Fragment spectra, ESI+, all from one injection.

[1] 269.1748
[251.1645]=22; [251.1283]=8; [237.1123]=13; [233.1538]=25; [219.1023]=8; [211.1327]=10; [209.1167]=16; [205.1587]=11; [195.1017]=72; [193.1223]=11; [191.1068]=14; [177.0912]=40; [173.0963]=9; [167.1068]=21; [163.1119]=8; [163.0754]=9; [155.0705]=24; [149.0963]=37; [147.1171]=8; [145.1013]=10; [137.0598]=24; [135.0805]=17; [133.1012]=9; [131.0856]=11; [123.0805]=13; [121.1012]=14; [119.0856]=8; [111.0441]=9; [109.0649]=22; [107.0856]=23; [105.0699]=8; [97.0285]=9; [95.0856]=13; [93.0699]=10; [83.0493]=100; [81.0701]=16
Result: Ion formula C15H25O4+; adduct and structure open. RT 7.1 min.
Peak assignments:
251.1645 C15H23O3+ loss of H2O
233.1538 C15H21O2+ loss of 2 H2O
211.1327 C12H19O3+ loss of C3H6O
209.1167 C12H17O3+ loss of C3H8O
205.1587 C14H21O+ loss of CH2O2 + H2O
195.1017 C11H15O3+ loss of C4H10O
193.1223 C12H17O2+ loss of C3H8O2
191.1068 C12H15O2+ loss of C3H10O2
173.0963 C12H13O+ loss of C3H12O3
167.1068 C10H15O2+
163.1119 C11H15O+
155.0705 C8H11O3+
149.0963 C10H13O+
147.1171 C11H15+
145.1013 C11H13+
137.0598 C8H9O2+
135.0805 C9H11O+
133.1012 C10H13+
131.0856 C10H11+
123.0805 C8H11O+
121.1012 C9H13+
119.0856 C9H11+
111.0441 C6H7O2+
109.0649 C7H9O+
107.0856 C8H11+
105.0699 C8H9+
97.0285 C5H5O2+
95.0856 C7H11+
93.0699 C7H9+
83.0493 C5H7O+
81.0701 C6H9+

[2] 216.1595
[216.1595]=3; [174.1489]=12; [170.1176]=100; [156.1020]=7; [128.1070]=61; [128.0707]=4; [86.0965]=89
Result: Best structure, with high confidence: Ethyl 3-(N-butylacetamido)propionate, CCCCN(CCC(=O)OCC)C(C)=O (C11H21NO3, [M+H]+). Class: Carboxylic acids and derivatives. RT 7.1 min.
Peak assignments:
216.1595 C11H22NO3+ (precursor)
174.1489 C9H20NO2+ loss of C2H2O
170.1176 C9H16NO2+ loss of C2H6O
156.1020 C8H14NO2+ loss of C3H8O
128.1070 C7H14NO+ (*CN(CCCC)C(C)=O)
128.0707 C6H10NO2+ loss of C5H12O
86.0965 C5H12N+
Ranked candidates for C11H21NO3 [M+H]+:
Ethyl 3-(N-butylacetamido)propionate, CCCCN(CCC(=O)OCC)C(C)=O: 96%
none of these: 4%

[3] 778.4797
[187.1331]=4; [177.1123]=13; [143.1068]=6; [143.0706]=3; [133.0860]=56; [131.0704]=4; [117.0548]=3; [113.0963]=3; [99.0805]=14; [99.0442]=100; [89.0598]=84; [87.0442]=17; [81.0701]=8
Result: Likely formula C35H68O17 ([M+NH4]+, ion C35H72NO17+). RT 7.1 min.
Peak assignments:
187.1331 C10H19O3+
177.1123 C8H17O4+
143.1068 C8H15O2+
133.0860 C6H13O3+
131.0704 C6H11O3+
99.0805 C6H11O+
99.0442 C5H7O2+
89.0598 C4H9O2+
87.0442 C4H7O2+
81.0701 C6H9+
Ranked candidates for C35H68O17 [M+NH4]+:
C#CCOCCOCCOCCOCCOCCOCCOCCOCCOCCOCCOCCOCCOCCOCCOCCOCCO: 16%
none of these: 84%

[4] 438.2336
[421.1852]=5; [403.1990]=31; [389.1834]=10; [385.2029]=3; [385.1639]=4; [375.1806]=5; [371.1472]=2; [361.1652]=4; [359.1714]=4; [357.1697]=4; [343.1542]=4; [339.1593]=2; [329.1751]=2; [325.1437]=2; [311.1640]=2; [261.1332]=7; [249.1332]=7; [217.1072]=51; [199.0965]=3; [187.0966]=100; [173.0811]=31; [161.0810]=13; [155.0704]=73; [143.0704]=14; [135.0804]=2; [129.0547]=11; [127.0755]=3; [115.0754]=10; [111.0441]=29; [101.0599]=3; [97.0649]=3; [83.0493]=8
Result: Likely formula C19H32O10 ([M+NH4]+, ion C19H36NO10+). Class: Carboxylic acids and derivatives. RT 7.1 min.
Peak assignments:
261.1332 C12H21O6+
249.1332 C11H21O6+
217.1072 C10H17O5+
187.0966 C9H15O4+
173.0811 C8H13O4+
161.0810 C7H13O4+
155.0704 C8H11O3+
143.0704 C7H11O3+
129.0547 C6H9O3+
115.0754 C6H11O2+
111.0441 C6H7O2+
83.0493 C5H7O+

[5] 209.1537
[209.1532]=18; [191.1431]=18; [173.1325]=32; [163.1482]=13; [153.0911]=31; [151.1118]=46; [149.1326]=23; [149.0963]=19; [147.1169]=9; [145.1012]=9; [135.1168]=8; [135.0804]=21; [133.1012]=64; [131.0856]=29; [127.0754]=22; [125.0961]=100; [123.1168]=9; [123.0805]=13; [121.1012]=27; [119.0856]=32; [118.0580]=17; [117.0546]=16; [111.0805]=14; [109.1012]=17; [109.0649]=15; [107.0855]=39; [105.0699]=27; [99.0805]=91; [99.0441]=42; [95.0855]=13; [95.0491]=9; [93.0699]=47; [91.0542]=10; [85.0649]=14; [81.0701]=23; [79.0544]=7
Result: Ion formula C13H21O2+; adduct and structure open. RT 7.2 min.
Peak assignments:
209.1532 C13H21O2+ (precursor)
191.1431 C13H19O+ loss of H2O
173.1325 C13H17+ loss of 2 H2O
163.1482 C12H19+ loss of CH2O2
153.0911 C9H13O2+ loss of C4H8
151.1118 C10H15O+ loss of C3H6O
149.1326 C11H17+ loss of C2H4O2
149.0963 C10H13O+ loss of C3H8O
147.1169 C11H15+ loss of C2H6O2
145.1012 C11H13+ loss of C2H8O2
135.1168 C10H15+ loss of C3H6O2
135.0804 C9H11O+ loss of C4H10O
133.1012 C10H13+ loss of C3H8O2
131.0856 C10H11+ loss of C3H10O2
127.0754 C7H11O2+ loss of C6H10
125.0961 C8H13O+ loss of C5H8O
123.1168 C9H15+ loss of C4H6O2
123.0805 C8H11O+ loss of C5H10O
121.1012 C9H13+ loss of C4H8O2
119.0856 C9H11+ loss of C4H10O2
111.0805 C7H11O+ loss of C6H10O
109.1012 C8H13+
109.0649 C7H9O+
107.0855 C8H11+
105.0699 C8H9+
99.0805 C6H11O+
99.0441 C5H7O2+
95.0855 C7H11+
95.0491 C6H7O+
93.0699 C7H9+
91.0542 C7H7+
85.0649 C5H9O+
81.0701 C6H9+
79.0544 C6H7+

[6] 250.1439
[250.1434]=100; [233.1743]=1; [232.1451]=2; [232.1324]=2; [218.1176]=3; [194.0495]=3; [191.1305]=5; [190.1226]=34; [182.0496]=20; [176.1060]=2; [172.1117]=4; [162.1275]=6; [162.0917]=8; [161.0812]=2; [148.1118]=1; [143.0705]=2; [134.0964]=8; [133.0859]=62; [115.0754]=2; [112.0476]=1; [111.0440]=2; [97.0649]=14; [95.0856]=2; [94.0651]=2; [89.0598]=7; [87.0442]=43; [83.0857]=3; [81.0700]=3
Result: Ion formula C14H20NO3+; adduct and structure open. RT 7.2 min.
Peak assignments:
250.1434 C14H20NO3+ (precursor)
218.1176 C13H16NO2+ loss of CH4O
190.1226 C12H16NO+ loss of C2H4O2
172.1117 C12H14N+ loss of C2H6O3
162.1275 C11H16N+ loss of C3H4O3
162.0917 C10H12NO+ loss of C4H8O2
134.0964 C9H12N+
97.0649 C6H9O+
87.0442 C4H7O2+
83.0857 C6H11+
81.0700 C6H9+

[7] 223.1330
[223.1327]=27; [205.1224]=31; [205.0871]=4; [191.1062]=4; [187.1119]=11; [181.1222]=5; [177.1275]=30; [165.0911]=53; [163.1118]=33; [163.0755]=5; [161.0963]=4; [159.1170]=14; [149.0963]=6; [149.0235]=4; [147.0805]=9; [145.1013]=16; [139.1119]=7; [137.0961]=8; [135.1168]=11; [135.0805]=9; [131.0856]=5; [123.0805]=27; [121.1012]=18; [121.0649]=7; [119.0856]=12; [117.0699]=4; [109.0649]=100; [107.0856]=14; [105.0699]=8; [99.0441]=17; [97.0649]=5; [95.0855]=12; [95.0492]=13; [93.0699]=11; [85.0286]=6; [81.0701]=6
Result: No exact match. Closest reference: Dihydroartemisinin, CC1CCC2C(C)C(O)OC3OC4(C)CCC1C32OO4 ([M+H-2H2O]+ 249.1485), shifted by -26.0157 (-C2H2). That gives C13H19O3+. The link is tentative. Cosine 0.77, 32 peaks. RT 7.2 min.
Peak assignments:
223.1327 C13H19O3+ (precursor)
205.1224 C13H17O2+ loss of H2O
191.1062 C12H15O2+ loss of CH4O
187.1119 C13H15O+ loss of 2 H2O
177.1275 C12H17O+ loss of CH2O2
165.0911 C10H13O2+ loss of C3H6O
163.1118 C11H15O+ loss of C2H4O2
161.0963 C11H13O+ loss of C2H6O2
159.1170 C12H15+ loss of CH2O2 + H2O
149.0963 C10H13O+ loss of C3H6O2
147.0805 C10H11O+ loss of C3H8O2
145.1013 C11H13+ loss of C2H6O3
137.0961 C9H13O+ loss of C4H6O2
135.1168 C10H15+ loss of C3H4O3
135.0805 C9H11O+ loss of C4H8O2
131.0856 C10H11+ loss of C3H8O3
123.0805 C8H11O+
121.1012 C9H13+
121.0649 C8H9O+
119.0856 C9H11+
117.0699 C9H9+
109.0649 C7H9O+
107.0856 C8H11+
105.0699 C8H9+
99.0441 C5H7O2+
97.0649 C6H9O+
95.0855 C7H11+
95.0492 C6H7O+
93.0699 C7H9+
81.0701 C6H9+

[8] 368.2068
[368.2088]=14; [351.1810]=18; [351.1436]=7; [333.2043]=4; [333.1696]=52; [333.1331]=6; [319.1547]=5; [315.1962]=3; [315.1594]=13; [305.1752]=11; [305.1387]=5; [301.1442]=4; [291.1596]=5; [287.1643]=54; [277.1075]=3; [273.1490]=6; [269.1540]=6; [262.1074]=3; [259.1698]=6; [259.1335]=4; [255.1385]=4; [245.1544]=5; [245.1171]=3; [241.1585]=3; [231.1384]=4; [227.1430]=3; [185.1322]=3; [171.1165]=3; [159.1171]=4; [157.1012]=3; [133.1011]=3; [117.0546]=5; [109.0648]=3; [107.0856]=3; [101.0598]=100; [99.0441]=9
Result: Likely formula C19H26O6 ([M+NH4]+, ion C19H30NO6+). RT 7.2 min.
Peak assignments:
368.2088 C19H30NO6+ (precursor)
351.1810 C19H27O6+ loss of NH3
333.1696 C19H25O5+ loss of H2O + NH3
319.1547 C18H23O5+ loss of CH7NO
315.1594 C19H23O4+ loss of 2 H2O + NH3
305.1752 C18H25O4+ loss of CH5NO2
305.1387 C17H21O5+ loss of C2H9NO
301.1442 C18H21O4+ loss of CH9NO2
291.1596 C17H23O4+ loss of C2H7NO2
287.1643 C18H23O3+ loss of CH7NO3
273.1490 C17H21O3+ loss of C2H9NO3
269.1540 C18H21O2+ loss of CH9NO4
259.1698 C17H23O2+
245.1544 C16H21O2+
117.0546 C5H9O3+
101.0598 C5H9O2+
99.0441 C5H7O2+

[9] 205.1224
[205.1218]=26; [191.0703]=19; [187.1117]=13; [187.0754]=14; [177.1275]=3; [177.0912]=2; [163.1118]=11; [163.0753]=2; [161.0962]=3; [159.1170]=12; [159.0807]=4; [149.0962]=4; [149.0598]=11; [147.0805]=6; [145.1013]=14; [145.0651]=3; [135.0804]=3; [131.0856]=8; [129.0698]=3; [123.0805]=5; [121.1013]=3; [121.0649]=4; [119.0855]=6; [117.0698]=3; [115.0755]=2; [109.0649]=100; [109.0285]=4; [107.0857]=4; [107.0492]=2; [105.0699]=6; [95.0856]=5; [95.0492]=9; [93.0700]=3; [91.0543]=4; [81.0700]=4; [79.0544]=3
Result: Ion formula C13H17O2+; adduct and structure open. May be an in-source fragment of scan 7. RT 7.2 min.
Peak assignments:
205.1218 C13H17O2+ (precursor)
187.1117 C13H15O+ loss of H2O
163.1118 C11H15O+ loss of C2H2O
159.1170 C12H15+ loss of CH2O2
149.0598 C9H9O2+ loss of C4H8
147.0805 C10H11O+ loss of C3H6O
145.1013 C11H13+ loss of C2H4O2
131.0856 C10H11+ loss of C3H6O2
123.0805 C8H11O+ loss of C5H6O
119.0855 C9H11+ loss of C4H6O2
109.0649 C7H9O+ loss of C6H8O
105.0699 C8H9+
95.0856 C7H11+
95.0492 C6H7O+

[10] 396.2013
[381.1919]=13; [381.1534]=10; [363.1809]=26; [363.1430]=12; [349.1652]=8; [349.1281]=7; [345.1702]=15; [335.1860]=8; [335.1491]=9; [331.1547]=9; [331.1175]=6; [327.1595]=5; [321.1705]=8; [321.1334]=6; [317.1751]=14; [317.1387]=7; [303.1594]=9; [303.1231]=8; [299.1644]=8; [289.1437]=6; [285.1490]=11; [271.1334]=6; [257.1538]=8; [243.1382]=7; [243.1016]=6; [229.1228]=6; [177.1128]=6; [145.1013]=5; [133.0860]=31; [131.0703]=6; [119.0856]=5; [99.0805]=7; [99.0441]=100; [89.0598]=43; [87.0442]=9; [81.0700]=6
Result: Likely formula C20H26O7 ([M+NH4]+, ion C20H30NO7+). RT 7.2 min.
Peak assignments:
349.1652 C19H25O6+ loss of CH5NO
335.1860 C19H27O5+ loss of CH3NO2
335.1491 C18H23O6+ loss of C2H7NO
331.1547 C19H23O5+ loss of CH7NO2
321.1705 C18H25O5+ loss of C2H5NO2
321.1334 C17H21O6+ loss of C3H9NO
317.1751 C19H25O4+ loss of CH5NO3
317.1387 C18H21O5+ loss of C2H9NO2
303.1594 C18H23O4+ loss of C2H7NO3
303.1231 C17H19O5+ loss of C3H11NO2
299.1644 C19H23O3+ loss of CH7NO4
289.1437 C17H21O4+
285.1490 C18H21O3+
271.1334 C17H19O3+
257.1538 C17H21O2+
243.1382 C16H19O2+
229.1228 C15H17O2+
177.1128 C8H17O4+
145.1013 C11H13+
133.0860 C6H13O3+
131.0703 C6H11O3+
119.0856 C9H11+
99.0805 C6H11O+
99.0441 C5H7O2+
89.0598 C4H9O2+
87.0442 C4H7O2+
81.0700 C6H9+

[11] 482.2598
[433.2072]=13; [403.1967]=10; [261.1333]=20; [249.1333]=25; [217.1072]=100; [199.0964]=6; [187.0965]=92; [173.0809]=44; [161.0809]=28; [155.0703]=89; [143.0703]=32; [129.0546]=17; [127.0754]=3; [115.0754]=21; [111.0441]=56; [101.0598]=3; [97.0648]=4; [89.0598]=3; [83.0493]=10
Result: Likely formula C21H36O11 ([M+NH4]+, ion C21H40NO11+). RT 7.2 min.
Peak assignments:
433.2072 C20H33O10+ loss of CH7NO
403.1967 C19H31O9+ loss of C2H9NO2
261.1333 C12H21O6+
249.1333 C11H21O6+
217.1072 C10H17O5+
199.0964 C10H15O4+
187.0965 C9H15O4+
173.0809 C8H13O4+
161.0809 C7H13O4+
155.0703 C8H11O3+
143.0703 C7H11O3+
129.0546 C6H9O3+
115.0754 C6H11O2+
111.0441 C6H7O2+
97.0648 C6H9O+
83.0493 C5H7O+

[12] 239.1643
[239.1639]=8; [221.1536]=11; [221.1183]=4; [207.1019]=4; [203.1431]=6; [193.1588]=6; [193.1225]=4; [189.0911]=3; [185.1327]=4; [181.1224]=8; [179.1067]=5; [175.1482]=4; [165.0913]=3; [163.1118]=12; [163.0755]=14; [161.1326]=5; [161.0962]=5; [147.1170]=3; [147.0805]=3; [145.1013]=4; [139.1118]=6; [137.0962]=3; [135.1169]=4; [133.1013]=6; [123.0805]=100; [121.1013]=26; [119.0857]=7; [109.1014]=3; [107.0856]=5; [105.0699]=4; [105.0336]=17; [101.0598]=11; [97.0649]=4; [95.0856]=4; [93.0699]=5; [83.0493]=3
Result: Ion formula C14H23O3+; adduct and structure open. RT 7.3 min.
Peak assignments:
239.1639 C14H23O3+ (precursor)
221.1536 C14H21O2+ loss of H2O
203.1431 C14H19O+ loss of 2 H2O
193.1588 C13H21O+ loss of CH2O2
185.1327 C14H17+ loss of 3 H2O
181.1224 C11H17O2+ loss of C3H6O
179.1067 C11H15O2+ loss of C3H8O
163.1118 C11H15O+ loss of C3H8O2
161.1326 C12H17+ loss of C2H6O3
161.0962 C11H13O+ loss of C3H10O2
145.1013 C11H13+ loss of C3H10O3
139.1118 C9H15O+
133.1013 C10H13+
123.0805 C8H11O+
121.1013 C9H13+
119.0857 C9H11+
107.0856 C8H11+
105.0699 C8H9+
105.0336 C7H5O+
101.0598 C5H9O2+
97.0649 C6H9O+
95.0856 C7H11+
93.0699 C7H9+

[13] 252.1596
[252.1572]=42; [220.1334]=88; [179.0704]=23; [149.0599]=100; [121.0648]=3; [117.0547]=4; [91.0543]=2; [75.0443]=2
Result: Likely formula C14H21NO3 ([M+H]+, ion C14H22NO3+). Class: Benzene and substituted derivatives. RT 7.3 min.
Peak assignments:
252.1572 C14H22NO3+ (precursor)
220.1334 C13H18NO2+ loss of CH4O
179.0704 C10H11O3+ loss of C4H11N
149.0599 C9H9O2+
Ranked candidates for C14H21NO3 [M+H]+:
CCN(CC)C(=O)c1cccc(C(OC)OC)c1 (in silico): 14%
N,N-diethyl-4-methoxy-3-(methoxymethyl)benzamide, CCN(CC)C(=O)c1ccc(OC)c(COC)c1: 4%
none of these: 82%

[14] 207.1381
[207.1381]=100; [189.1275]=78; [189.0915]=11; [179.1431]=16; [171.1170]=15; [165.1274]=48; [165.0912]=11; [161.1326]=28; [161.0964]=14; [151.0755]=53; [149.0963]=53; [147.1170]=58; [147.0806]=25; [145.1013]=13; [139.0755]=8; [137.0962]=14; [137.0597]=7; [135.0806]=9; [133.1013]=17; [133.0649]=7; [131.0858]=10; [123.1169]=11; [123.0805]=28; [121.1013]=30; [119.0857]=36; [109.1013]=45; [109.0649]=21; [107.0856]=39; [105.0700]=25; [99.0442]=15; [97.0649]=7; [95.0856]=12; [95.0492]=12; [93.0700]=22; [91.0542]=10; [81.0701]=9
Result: Likely formula C13H18O2 ([M+H]+, ion C13H19O2+). RT 7.3 min.
Peak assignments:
207.1381 C13H19O2+ (precursor)
189.1275 C13H17O+ loss of H2O
179.1431 C12H19O+ loss of CO
171.1170 C13H15+ loss of 2 H2O
165.1274 C11H17O+ loss of C2H2O
165.0912 C10H13O2+ loss of C3H6
161.1326 C12H17+ loss of CH2O2
161.0964 C11H13O+ loss of C2H6O
151.0755 C9H11O2+ loss of C4H8
149.0963 C10H13O+ loss of C3H6O
147.1170 C11H15+ loss of C2H4O2
147.0806 C10H11O+ loss of C3H8O
145.1013 C11H13+ loss of C2H6O2
139.0755 C8H11O2+ loss of C5H8
137.0962 C9H13O+ loss of C4H6O
137.0597 C8H9O2+ loss of C5H10
135.0806 C9H11O+ loss of C4H8O
133.1013 C10H13+ loss of C3H6O2
133.0649 C9H9O+ loss of C4H10O
131.0858 C10H11+ loss of C3H8O2
123.1169 C9H15+ loss of C4H4O2
123.0805 C8H11O+ loss of C5H8O
121.1013 C9H13+ loss of C4H6O2
119.0857 C9H11+ loss of C4H8O2
109.1013 C8H13+ loss of C5H6O2
109.0649 C7H9O+ loss of C6H10O
107.0856 C8H11+
105.0700 C8H9+
99.0442 C5H7O2+
97.0649 C6H9O+
95.0856 C7H11+
95.0492 C6H7O+
93.0700 C7H9+
91.0542 C7H7+
81.0701 C6H9+
Ranked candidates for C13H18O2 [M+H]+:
4-Oxo-b-ionone, CC(=O)C=CC1=C(C)C(=O)CCC1(C)C: 7%
CC1=CCC2(O1)C(C)=CC(=O)CC2(C)C: 6%
3,5,5-trimethyl-4-[(E)-3-oxobut-1-enyl]cyclohex-3-en-1-one, CC(=O)C=CC1=C(C)CC(=O)CC1(C)C: 5%
none of these: 82%

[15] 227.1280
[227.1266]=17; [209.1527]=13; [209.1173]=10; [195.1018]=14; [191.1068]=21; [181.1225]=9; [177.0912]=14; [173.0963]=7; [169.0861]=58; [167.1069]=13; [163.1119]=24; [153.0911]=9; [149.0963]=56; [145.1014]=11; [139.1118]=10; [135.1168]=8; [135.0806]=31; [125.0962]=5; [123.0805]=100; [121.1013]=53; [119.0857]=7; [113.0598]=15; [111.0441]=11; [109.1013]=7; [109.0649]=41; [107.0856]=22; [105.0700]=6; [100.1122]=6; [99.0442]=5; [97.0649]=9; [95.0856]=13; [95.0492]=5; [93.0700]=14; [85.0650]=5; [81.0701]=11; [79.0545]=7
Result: Ion formula C12H19O4+; adduct and structure open. RT 7.3 min.
Peak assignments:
227.1266 C12H19O4+ (precursor)
209.1173 C12H17O3+ loss of H2O
195.1018 C11H15O3+ loss of CH4O
191.1068 C12H15O2+ loss of 2 H2O
181.1225 C11H17O2+ loss of CH2O2
177.0912 C11H13O2+ loss of CH6O2
173.0963 C12H13O+ loss of 3 H2O
169.0861 C9H13O3+ loss of C3H6O
167.1069 C10H15O2+ loss of C2H4O2
163.1119 C11H15O+ loss of CH2O2 + H2O
153.0911 C9H13O2+ loss of C3H6O2
149.0963 C10H13O+ loss of C2H6O3
145.1014 C11H13+ loss of CH6O4
139.1118 C9H15O+ loss of C3H4O3
135.1168 C10H15+ loss of C2H4O4
135.0806 C9H11O+ loss of C3H8O3
125.0962 C8H13O+
123.0805 C8H11O+
121.1013 C9H13+
119.0857 C9H11+
113.0598 C6H9O2+
111.0441 C6H7O2+
109.1013 C8H13+
109.0649 C7H9O+
107.0856 C8H11+
105.0700 C8H9+
99.0442 C5H7O2+
97.0649 C6H9O+
95.0856 C7H11+
95.0492 C6H7O+
93.0700 C7H9+
85.0650 C5H9O+
81.0701 C6H9+
79.0545 C6H7+

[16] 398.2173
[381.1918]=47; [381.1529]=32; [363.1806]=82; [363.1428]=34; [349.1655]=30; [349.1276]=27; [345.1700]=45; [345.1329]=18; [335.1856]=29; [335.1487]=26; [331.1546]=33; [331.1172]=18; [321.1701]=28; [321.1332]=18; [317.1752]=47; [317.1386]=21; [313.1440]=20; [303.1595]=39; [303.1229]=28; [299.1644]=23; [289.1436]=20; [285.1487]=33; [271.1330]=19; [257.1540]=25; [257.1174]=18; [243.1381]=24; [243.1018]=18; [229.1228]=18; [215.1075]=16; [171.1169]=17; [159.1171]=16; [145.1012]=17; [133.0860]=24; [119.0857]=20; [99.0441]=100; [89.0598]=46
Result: Likely formula C20H28O7 ([M+NH4]+, ion C20H32NO7+). RT 7.4 min.
Peak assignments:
381.1918 C20H29O7+ loss of NH3
363.1806 C20H27O6+ loss of H2O + NH3
349.1655 C19H25O6+ loss of CH7NO
345.1700 C20H25O5+ loss of 2 H2O + NH3
335.1856 C19H27O5+ loss of CH5NO2
335.1487 C18H23O6+ loss of C2H9NO
331.1546 C19H23O5+ loss of CH9NO2
321.1701 C18H25O5+ loss of C2H7NO2
321.1332 C17H21O6+ loss of C3H11NO
317.1752 C19H25O4+ loss of CH7NO3
317.1386 C18H21O5+ loss of C2H11NO2
313.1440 C19H21O4+ loss of CH11NO3
303.1595 C18H23O4+ loss of C2H9NO3
303.1229 C17H19O5+ loss of C3H13NO2
299.1644 C19H23O3+ loss of CH9NO4
289.1436 C17H21O4+
285.1487 C18H21O3+
271.1330 C17H19O3+
257.1540 C17H21O2+
215.1075 C14H15O2+
171.1169 C13H15+
159.1171 C12H15+
145.1012 C11H13+
133.0860 C6H13O3+
119.0857 C9H11+
99.0441 C5H7O2+
89.0598 C4H9O2+

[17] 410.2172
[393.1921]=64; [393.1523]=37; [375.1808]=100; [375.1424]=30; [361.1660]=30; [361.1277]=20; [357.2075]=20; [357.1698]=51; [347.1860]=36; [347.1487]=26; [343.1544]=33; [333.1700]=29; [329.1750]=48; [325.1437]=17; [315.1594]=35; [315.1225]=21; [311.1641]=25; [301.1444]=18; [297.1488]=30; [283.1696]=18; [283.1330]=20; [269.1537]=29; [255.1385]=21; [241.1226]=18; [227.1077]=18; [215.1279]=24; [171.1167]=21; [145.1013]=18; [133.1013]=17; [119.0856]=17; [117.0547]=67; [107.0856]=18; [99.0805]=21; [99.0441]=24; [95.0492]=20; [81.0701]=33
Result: Likely formula C21H28O7 ([M+NH4]+, ion C21H32NO7+). RT 7.4 min.
Peak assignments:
393.1921 C21H29O7+ loss of NH3
375.1808 C21H27O6+ loss of H2O + NH3
361.1660 C20H25O6+ loss of CH7NO
357.1698 C21H25O5+ loss of 2 H2O + NH3
347.1860 C20H27O5+ loss of CH5NO2
347.1487 C19H23O6+ loss of C2H9NO
343.1544 C20H23O5+ loss of CH9NO2
333.1700 C19H25O5+ loss of C2H7NO2
329.1750 C20H25O4+ loss of CH7NO3
325.1437 C20H21O4+ loss of CH11NO3
315.1594 C19H23O4+ loss of C2H9NO3
315.1225 C18H19O5+ loss of C3H13NO2
311.1641 C20H23O3+ loss of CH9NO4
301.1444 C18H21O4+
297.1488 C19H21O3+
283.1696 C19H23O2+
283.1330 C18H19O3+
269.1537 C18H21O2+
215.1279 C11H19O4+
171.1167 C13H15+
145.1013 C11H13+
133.1013 C10H13+
119.0856 C9H11+
117.0547 C5H9O3+
107.0856 C8H11+
99.0805 C6H11O+
99.0441 C5H7O2+
95.0492 C6H7O+
81.0701 C6H9+

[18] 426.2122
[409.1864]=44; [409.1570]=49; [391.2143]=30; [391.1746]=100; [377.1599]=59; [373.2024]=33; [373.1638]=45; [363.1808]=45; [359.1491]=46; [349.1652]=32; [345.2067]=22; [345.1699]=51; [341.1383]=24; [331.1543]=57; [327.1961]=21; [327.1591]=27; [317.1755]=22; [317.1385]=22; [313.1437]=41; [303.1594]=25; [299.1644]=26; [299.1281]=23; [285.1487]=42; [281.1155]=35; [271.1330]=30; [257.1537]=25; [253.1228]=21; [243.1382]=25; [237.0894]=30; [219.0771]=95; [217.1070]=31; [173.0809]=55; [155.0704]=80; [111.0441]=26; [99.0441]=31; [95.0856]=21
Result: Likely formula C21H28O8 ([M+NH4]+, ion C21H32NO8+). RT 7.4 min.
Peak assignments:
409.1864 C21H29O8+ loss of NH3
391.1746 C21H27O7+ loss of H2O + NH3
377.1599 C20H25O7+ loss of CH7NO
373.1638 C21H25O6+ loss of 2 H2O + NH3
363.1808 C20H27O6+ loss of CH5NO2
359.1491 C20H23O6+ loss of CH9NO2
349.1652 C19H25O6+ loss of C2H7NO2
345.1699 C20H25O5+ loss of CH7NO3
341.1383 C20H21O5+ loss of CH11NO3
331.1543 C19H23O5+ loss of C2H9NO3
327.1591 C20H23O4+ loss of CH9NO4
317.1755 C19H25O4+
317.1385 C18H21O5+
313.1437 C19H21O4+
303.1594 C18H23O4+
299.1644 C19H23O3+
299.1281 C18H19O4+
285.1487 C18H21O3+
257.1537 C17H21O2+
243.1382 C16H19O2+
217.1070 C10H17O5+
173.0809 C8H13O4+
155.0704 C8H11O3+
111.0441 C6H7O2+
99.0441 C5H7O2+
95.0856 C7H11+

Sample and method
Source given for the study: environmental samples
MS platform: Q Exactive
Study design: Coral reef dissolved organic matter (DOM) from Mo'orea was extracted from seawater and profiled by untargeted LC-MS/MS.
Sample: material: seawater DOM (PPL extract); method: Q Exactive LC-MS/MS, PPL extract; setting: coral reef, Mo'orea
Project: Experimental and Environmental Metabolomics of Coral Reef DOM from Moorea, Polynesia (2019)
